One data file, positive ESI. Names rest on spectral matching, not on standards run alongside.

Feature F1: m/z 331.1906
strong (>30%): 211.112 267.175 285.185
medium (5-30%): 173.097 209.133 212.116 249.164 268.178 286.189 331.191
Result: Fragments: 285.185 C19H25O2+, 267.175 C19H23O+, 211.112 C15H15O+. The ion is C20H27O4+. Class: Prenol lipids. (p = 1.00). Eluted at 204 s.

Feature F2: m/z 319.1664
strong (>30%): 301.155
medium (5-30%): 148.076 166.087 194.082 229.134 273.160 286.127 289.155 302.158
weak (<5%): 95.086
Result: Ion formula probably C17H23N2O4+. Another ion of the same compound would help confirm this. (p = 0.68). Eluted at 210 s.

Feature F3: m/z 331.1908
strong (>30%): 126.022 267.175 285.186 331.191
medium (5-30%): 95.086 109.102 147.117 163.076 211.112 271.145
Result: Main product ions: 285.186 C19H25O2+, 267.175 C19H23O+. The ion is C20H27O4+. (p = 1.00). Eluted at 216 s.

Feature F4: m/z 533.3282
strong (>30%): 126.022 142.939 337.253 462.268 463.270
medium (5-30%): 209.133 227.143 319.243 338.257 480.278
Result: Fragments: 480.278 C26H42NO5S+, 462.268 C26H40NO4S+, 227.143 C16H19O+, 126.022 C2H8NO3S+. Formula C26H45NO7S, ion [M+NH4]+. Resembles Taurocholic acid (CC(CCC(=O)NCCS(=O)(=O)O)C1CCC2C3C(O)CC4CC(O)CCC4(C)C3CC(O)C12C) but not peak for peak; possibly an isomer. Class: Steroids and steroid derivatives. Eluted at 218 s.

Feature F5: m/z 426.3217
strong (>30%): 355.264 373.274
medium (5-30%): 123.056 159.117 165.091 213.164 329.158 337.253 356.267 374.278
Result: Fragment formulas: 373.274 C24H37O3+, 355.264 C24H35O2+, 337.253 C24H33O+, 213.164 C16H21+, 159.117 C12H15+. C24H40O5, [M+NH4]+: cholic acid or an isomer (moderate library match). CC(CCC(=O)O)C1CCC2C3C(O)CC4CC(O)CCC4(C)C3CC(O)C12C. Compound class: Lipids and lipid-like molecules > Steroids and steroid derivatives. Eluted at 218 s.

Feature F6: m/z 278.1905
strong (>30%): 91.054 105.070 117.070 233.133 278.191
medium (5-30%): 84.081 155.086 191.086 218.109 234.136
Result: Neutral losses: C2H7N (dimethylamine or ethylamine) to 233.133. Characteristic ions: 91.054 benzyl/tropylium. Level 2: Amitriptyline | C20H23N | [M+H]+ | c12ccccc1C(=CCCN(C)C)c1ccccc1CC2 Stereochemistry is not determined. (Benzenoids / Dibenzocycloheptenes). Eluted at 225 s.

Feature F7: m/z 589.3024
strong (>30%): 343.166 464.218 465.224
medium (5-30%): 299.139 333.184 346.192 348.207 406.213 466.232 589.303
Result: Peaks explained: 464.218 C26H30N3O5+, 406.213 C24H28N3O3+, 348.207 C22H26N3O+, 346.192 C22H24N3O+, 343.166 C19H23N2O4+, 299.139 C17H19N2O3+. Ion C33H41N4O6+, likely [M+H]+ of C33H40N4O6; structure open. Class: Tetrapyrroles and derivatives. (p = 0.98). Eluted at 232 s.
Chance of each structure for C33H40N4O6 [M+H]+: 50% C=CC1=C(C)C(CC2=NC(=Cc3[nH]c(CC4NC(=O)C(C)=C4CC)c(C)c3CCC(=O)O)C(CCC(=O)O)=C2C)NC1=O | 50% none of these

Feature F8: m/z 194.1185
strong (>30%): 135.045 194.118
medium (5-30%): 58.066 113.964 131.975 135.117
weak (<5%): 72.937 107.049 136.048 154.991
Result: Peaks explained: 135.045 C8H7O2+, 58.066 C3H8N+. The ion is C11H16NO2+. (p = 1.00). Eluted at 233 s.
Chance of each structure for C11H16NO2 [M]+: 30% (4-carboxyphenyl)methyl-trimethylazanium, C[N+](C)(C)Cc1ccc(C(=O)O)cc1 | 70% none of these

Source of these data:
Species: Mus musculus
MS platform: Q-Exactive
Sample: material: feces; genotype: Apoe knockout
Project: ApoEKO IHC mousegut
